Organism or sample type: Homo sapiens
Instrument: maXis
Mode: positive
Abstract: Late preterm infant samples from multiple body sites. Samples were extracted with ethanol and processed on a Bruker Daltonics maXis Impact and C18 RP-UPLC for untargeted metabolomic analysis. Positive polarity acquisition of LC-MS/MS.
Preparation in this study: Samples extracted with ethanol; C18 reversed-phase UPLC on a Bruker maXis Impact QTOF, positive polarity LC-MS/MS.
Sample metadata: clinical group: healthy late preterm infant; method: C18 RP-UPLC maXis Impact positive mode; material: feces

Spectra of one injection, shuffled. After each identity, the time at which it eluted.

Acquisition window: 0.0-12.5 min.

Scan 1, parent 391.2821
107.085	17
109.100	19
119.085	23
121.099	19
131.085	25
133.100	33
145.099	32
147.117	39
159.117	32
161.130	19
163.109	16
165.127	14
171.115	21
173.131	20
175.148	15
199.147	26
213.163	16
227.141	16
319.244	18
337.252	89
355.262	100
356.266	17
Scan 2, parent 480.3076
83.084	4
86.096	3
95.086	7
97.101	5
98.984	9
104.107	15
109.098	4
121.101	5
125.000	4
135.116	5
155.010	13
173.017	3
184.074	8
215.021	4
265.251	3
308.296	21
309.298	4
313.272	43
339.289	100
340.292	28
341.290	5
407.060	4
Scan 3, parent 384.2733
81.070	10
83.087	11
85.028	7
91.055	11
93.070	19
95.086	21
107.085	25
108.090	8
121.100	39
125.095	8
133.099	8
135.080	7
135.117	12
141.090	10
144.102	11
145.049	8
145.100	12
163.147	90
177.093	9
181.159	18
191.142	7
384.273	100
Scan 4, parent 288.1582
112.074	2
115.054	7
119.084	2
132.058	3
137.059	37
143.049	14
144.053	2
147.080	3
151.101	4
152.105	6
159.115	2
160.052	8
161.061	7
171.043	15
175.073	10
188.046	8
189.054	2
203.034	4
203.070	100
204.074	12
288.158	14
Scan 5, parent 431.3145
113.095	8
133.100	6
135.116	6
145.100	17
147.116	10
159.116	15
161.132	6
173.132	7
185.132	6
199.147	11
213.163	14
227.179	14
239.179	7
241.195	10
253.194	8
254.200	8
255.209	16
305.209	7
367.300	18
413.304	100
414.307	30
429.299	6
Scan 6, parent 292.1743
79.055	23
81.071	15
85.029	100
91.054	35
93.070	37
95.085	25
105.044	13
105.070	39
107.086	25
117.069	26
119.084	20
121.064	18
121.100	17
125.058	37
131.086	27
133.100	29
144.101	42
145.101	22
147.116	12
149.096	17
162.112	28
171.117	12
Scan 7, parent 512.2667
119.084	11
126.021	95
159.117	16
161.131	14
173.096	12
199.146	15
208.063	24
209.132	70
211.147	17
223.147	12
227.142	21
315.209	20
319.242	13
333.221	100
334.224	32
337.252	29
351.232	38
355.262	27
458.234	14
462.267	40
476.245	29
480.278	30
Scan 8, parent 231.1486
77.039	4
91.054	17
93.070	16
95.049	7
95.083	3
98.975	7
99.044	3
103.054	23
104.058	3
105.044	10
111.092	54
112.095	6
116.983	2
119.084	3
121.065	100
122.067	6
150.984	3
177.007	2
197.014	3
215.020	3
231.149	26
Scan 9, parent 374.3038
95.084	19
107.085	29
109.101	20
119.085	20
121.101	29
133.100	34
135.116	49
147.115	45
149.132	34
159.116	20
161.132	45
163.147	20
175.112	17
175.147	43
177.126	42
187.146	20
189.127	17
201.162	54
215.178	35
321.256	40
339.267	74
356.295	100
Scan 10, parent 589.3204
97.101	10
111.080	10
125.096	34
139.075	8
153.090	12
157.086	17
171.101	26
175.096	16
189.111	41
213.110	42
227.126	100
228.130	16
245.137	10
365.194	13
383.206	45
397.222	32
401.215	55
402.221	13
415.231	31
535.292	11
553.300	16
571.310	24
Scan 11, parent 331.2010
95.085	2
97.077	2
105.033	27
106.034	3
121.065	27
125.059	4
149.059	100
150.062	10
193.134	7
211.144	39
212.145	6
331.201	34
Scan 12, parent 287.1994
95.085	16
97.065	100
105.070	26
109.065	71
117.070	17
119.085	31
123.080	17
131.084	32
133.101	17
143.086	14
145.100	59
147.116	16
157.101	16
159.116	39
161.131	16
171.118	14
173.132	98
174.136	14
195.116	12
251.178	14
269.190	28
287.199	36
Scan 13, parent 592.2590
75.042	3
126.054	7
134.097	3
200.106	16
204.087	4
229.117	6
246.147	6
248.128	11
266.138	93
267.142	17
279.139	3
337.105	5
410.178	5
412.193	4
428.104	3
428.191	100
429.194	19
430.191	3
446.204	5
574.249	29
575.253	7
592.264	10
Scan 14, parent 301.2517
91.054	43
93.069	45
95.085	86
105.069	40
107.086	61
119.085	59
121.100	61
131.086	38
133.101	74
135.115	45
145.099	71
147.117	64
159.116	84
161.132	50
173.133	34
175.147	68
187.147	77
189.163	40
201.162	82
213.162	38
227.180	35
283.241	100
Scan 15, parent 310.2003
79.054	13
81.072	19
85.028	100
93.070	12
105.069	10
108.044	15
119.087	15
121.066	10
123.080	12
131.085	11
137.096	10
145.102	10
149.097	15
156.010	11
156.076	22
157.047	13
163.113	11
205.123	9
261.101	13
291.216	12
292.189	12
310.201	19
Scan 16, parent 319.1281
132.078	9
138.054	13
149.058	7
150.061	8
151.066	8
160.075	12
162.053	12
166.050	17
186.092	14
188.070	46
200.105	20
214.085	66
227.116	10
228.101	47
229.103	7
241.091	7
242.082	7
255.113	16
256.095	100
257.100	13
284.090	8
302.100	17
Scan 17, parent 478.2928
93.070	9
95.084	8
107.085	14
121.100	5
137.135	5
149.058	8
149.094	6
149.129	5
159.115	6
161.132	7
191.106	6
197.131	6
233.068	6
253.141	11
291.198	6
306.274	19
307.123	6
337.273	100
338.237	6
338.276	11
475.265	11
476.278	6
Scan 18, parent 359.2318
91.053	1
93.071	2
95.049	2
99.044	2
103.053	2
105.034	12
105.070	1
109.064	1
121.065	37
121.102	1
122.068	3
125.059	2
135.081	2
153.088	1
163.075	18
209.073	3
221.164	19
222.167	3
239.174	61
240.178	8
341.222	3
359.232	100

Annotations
1 (391.2821): Ion formula C24H39O4+; adduct and structure open. Class: Steroids and steroid derivatives. It comes off at 5.6 min.
Peak assignments: 107.085 = C8H11+; 109.100 = C8H13+; 119.085 = C9H11+; 131.085 = C10H11+; 133.100 = C10H13+; 147.117 = C11H15+; 159.117 = C12H15+; 165.127 = C11H17O+; 173.131 = C13H17+; 175.148 = C13H19+; 199.147 = C15H19+; 213.163 = C16H21+; 337.252 = C24H33O+ (loss of 3 H2O); 355.262 = C24H35O2+ (loss of 2 H2O)
2 (480.3076): Ion formula C23H47NO7P+; adduct and structure open. Class: Glycerophospholipids. It comes off at 6.7 min.
Peak assignments: 97.101 = C7H13+; 98.984 = H4O4P+; 104.107 = C5H14NO+; 121.101 = C9H13+; 125.000 = C2H6O4P+; 135.116 = C10H15+; 155.010 = C3H8O5P+; 184.074 = C12H10NO+; 313.272 = C19H37O3+; 339.289 = C21H39O3+
3 (384.2733): Ion formula C21H38NO5+; adduct and structure open. It comes off at 5.2 min.
Peak assignments: 81.070 = C6H9+; 85.028 = C4H5O2+; 93.070 = C7H9+; 95.086 = C7H11+; 107.085 = C8H11+; 121.100 = C9H13+; 125.095 = C8H13O+; 135.080 = C9H11O+; 135.117 = C10H15+; 141.090 = C8H13O2+; 144.102 = C7H14NO2+; 145.049 = C6H9O4+; 145.100 = C11H13+; 163.147 = C12H19+; 191.142 = C13H19O+; 384.273 = C21H38NO5+ (precursor)
4 (288.1582): Ion formula C17H22NO3+; adduct and structure open. Class: Phenols. It comes off at 4.8 min.
Peak assignments: 115.054 = C9H7+; 137.059 = C8H9O2+; 143.049 = C10H7O+; 171.043 = C11H7O2+; 203.070 = C12H11O3+ (loss of C5H11N); 288.158 = C17H22NO3+ (precursor)
5 (431.3145): Level 2: C27H46O6 | [M+H-2H2O]+ | CC(CCCC(CO)C(=O)O)C1CCC2C3C(O)CC4CC(O)CCC4(C)C3CC(O)C12C. It comes off at 5.5 min.
Peak assignments: 133.100 = C10H13+; 135.116 = C10H15+; 145.100 = C11H13+; 147.116 = C11H15+; 159.116 = C12H15+; 161.132 = C12H17+; 173.132 = C13H17+; 185.132 = C14H17+; 199.147 = C15H19+; 213.163 = C16H21+; 227.179 = C17H23+; 239.179 = C18H23+; 241.195 = C18H25+; 253.194 = C19H25+; 255.209 = C19H27+; 305.209 = C19H29O3+; 413.304 = C27H41O3+ (loss of H2O)
6 (292.1743): Lipid: CAR 6:0;O2 (C13H25NO6, [M+H]+). It comes off at 4.3 min.
Peak assignments: 79.055 = C6H7+; 85.029 = C4H5O2+; 91.054 = C7H7+; 93.070 = C7H9+; 95.085 = C7H11+; 105.070 = C8H9+; 117.069 = C9H9+; 119.084 = C9H11+; 121.064 = C8H9O+; 121.100 = C9H13+; 125.058 = C7H9O2+; 131.086 = C10H11+; 133.100 = C10H13+; 144.101 = C7H14NO2+; 145.101 = C11H13+; 147.116 = C11H15+; 149.096 = C10H13O+; 162.112 = C7H16NO3+
7 (512.2667): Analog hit: taurohyocholic acid | CC(CCC(=O)NCCS(=O)(=O)O)C1CCC2C3C(O)C(O)C4CC(O)CCC4(C)C3CCC12C | [M+H]+ | delta -4.0313 | -H4. 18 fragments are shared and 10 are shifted. Ion C26H42NO7S+, neutral C26H41NO7S. The scaffold is a hypothesis. It comes off at 4.2 min.
Peak assignments: 126.021 = C2H8NO3S+; 159.117 = C12H15+; 161.131 = C12H17+; 173.096 = C12H13O+; 208.063 = C7H14NO4S+; 209.132 = C16H17+; 211.147 = C16H19+; 223.147 = C17H19+; 227.142 = C16H19O+; 315.209 = C24H27+; 333.221 = C24H29O+; 337.252 = C24H33O+; 351.232 = C24H31O2+; 355.262 = C24H35O2+; 458.234 = C26H36NO4S+ (loss of 3 H2O); 476.245 = C26H38NO5S+ (loss of 2 H2O)
8 (231.1486): Ion formula C14H19N2O+; adduct and structure open. It comes off at 2.7 min.
Peak assignments: 77.039 = C6H5+; 91.054 = C7H7+; 93.070 = C7H9+; 95.049 = C6H7O+; 103.054 = C8H7+; 105.044 = C6H5N2+; 111.092 = C6H11N2+; 121.065 = C8H9O+; 231.149 = C14H19N2O+ (precursor)
9 (374.3038): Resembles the [M+H-H2O]+ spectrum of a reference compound (CC(CCC(=O)O)C1CCC2C3CCC4C(O)C(O)CCC4(C)C3CCC12C, m/z 375.2894); the precursor differs by +HN -O. 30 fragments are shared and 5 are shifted. Ion formula C24H40NO2+. Probably O replaced by NH (such as acid to amide); the site is not known. The scaffold is a hypothesis. It comes off at 5.4 min.
Peak assignments: 95.084 = C7H11+; 107.085 = C8H11+; 109.101 = C8H13+; 119.085 = C9H11+; 121.101 = C9H13+; 135.116 = C10H15+; 147.115 = C11H15+; 149.132 = C11H17+; 159.116 = C12H15+; 161.132 = C12H17+; 163.147 = C12H19+; 175.147 = C13H19+; 177.126 = C12H17O+; 201.162 = C15H21+; 215.178 = C16H23+; 321.256 = C24H33+ (loss of 2 H2O + NH3); 339.267 = C24H35O+ (loss of H2O + NH3); 356.295 = C24H38NO+ (loss of H2O)
10 (589.3204): Ion formula C29H49O12+; adduct and structure open. Class: Glycerolipids. It comes off at 5.6 min.
Peak assignments: 97.101 = C7H13+; 111.080 = C7H11O+; 125.096 = C8H13O+; 139.075 = C8H11O2+; 153.090 = C9H13O2+; 157.086 = C8H13O3+; 171.101 = C9H15O3+; 175.096 = C8H15O4+; 189.111 = C9H17O4+; 213.110 = C11H17O4+; 227.126 = C12H19O4+; 245.137 = C12H21O5+; 365.194 = C20H29O6+; 383.206 = C20H31O7+; 397.222 = C21H33O7+; 401.215 = C20H33O8+; 415.231 = C21H35O8+; 553.300 = C29H45O10+ (loss of 2 H2O); 571.310 = C29H47O11+ (loss of H2O)
11 (331.2010): C19H27N2O3+; most likely C19H26N2O3 as [M+H]+. No structure assigned. It comes off at 3.4 min.
Peak assignments: 105.033 = C7H5O+; 121.065 = C8H9O+; 149.059 = C9H9O2+; 211.144 = C11H19N2O2+; 331.201 = C19H27N2O3+ (precursor)
12 (287.1994): C19H27O2+; most likely C19H26O2 as [M+H]+. No structure assigned. Class: Steroids and steroid derivatives. It comes off at 5.3 min.
Peak assignments: 95.085 = C7H11+; 97.065 = C6H9O+; 105.070 = C8H9+; 109.065 = C7H9O+; 117.070 = C9H9+; 119.085 = C9H11+; 123.080 = C8H11O+; 131.084 = C10H11+; 133.101 = C10H13+; 143.086 = C11H11+; 145.100 = C11H13+; 147.116 = C11H15+; 157.101 = C12H13+; 159.116 = C12H15+; 161.131 = C12H17+; 173.132 = C13H17+; 251.178 = C19H23+ (loss of 2 H2O); 269.190 = C19H25O+ (loss of H2O); 287.199 = C19H27O2+ (precursor)
Possible structures for C19H26O2 [M+H]+ (probability): CC12CCC3C(CCC4=CC(=O)CCC43C)C1=CCC2O, p=45%; CC1CC2=CC(=O)CCC2C2CCC3(C)C(=O)CCC3C12, p=5%; CC1CC2C(CCC3(C)C(=O)CCC23)C2CCC(=O)C=C12, p=4%; other, p=46%
13 (592.2590): C26H42NO14+; most likely C26H41NO14 as [M+H]+. No structure assigned. Class: Organooxygen compounds. It comes off at 0.7 min.
Peak assignments: 126.054 = C6H8NO2+; 200.106 = C13H14NO+; 248.128 = C14H18NO3+; 266.138 = C14H20NO4+; 410.178 = C20H28NO8+; 428.191 = C20H30NO9+; 574.249 = C26H40NO13+ (loss of H2O); 592.264 = C26H42NO14+ (precursor)
14 (301.2517): Ion formula C21H33O+; adduct and structure open. Class: Steroids and steroid derivatives. It comes off at 5.3 min.
Peak assignments: 91.054 = C7H7+; 93.069 = C7H9+; 95.085 = C7H11+; 105.069 = C8H9+; 107.086 = C8H11+; 119.085 = C9H11+; 121.100 = C9H13+; 131.086 = C10H11+; 133.101 = C10H13+; 147.117 = C11H15+; 159.116 = C12H15+; 161.132 = C12H17+; 175.147 = C13H19+; 187.147 = C14H19+; 189.163 = C14H21+; 213.162 = C16H21+ (loss of C5H12O); 283.241 = C21H31+ (loss of H2O)
15 (310.2003): acylcarnitine; CAR 10:3; C17H27NO4; [M+H]+. Double-bond position and branching are not determined. It comes off at 4.0 min.
Peak assignments: 79.054 = C6H7+; 85.028 = C4H5O2+; 93.070 = C7H9+; 105.069 = C8H9+; 108.044 = C6H6NO+; 123.080 = C8H11O+; 131.085 = C10H11+; 137.096 = C9H13O+; 292.189 = C17H26NO3+ (loss of H2O)
16 (319.1281): C16H19N2O5+; most likely C16H18N2O5 as [M+H]+. No structure assigned. It comes off at 3.8 min.
Peak assignments: 138.054 = C7H8NO2+; 160.075 = C10H10NO+; 162.053 = C9H8NO2+; 166.050 = C8H8NO3+; 186.092 = C12H12NO+; 188.070 = C11H10NO2+; 200.105 = C13H14NO+; 214.085 = C13H12NO2+; 227.116 = C14H15N2O+ (loss of C2H4O4); 228.101 = C14H14NO2+ (loss of C2H5NO3); 255.113 = C15H15N2O2+ (loss of CH2O2 + H2O); 256.095 = C15H14NO3+ (loss of CH5NO2); 284.090 = C16H14NO4+ (loss of H2O + NH3); 302.100 = C16H16NO5+ (loss of NH3)
17 (478.2928): Lipid: LPE 18:2 (C23H44NO7P, [M+H]+). It comes off at 6.3 min.
Peak assignments: 93.070 = C7H9+; 107.085 = C8H11+; 161.132 = C12H17+; 191.106 = C12H15O2+; 197.131 = C15H17+; 337.273 = C21H37O3+
18 (359.2318): C21H31N2O3+; most likely C21H30N2O3 as [M+H]+. No structure assigned. It comes off at 3.8 min.
Peak assignments: 105.034 = C7H5O+; 121.065 = C8H9O+; 163.075 = C10H11O2+; 221.164 = C13H21N2O+; 239.174 = C13H23N2O2+; 341.222 = C21H29N2O2+ (loss of H2O); 359.232 = C21H31N2O3+ (precursor)
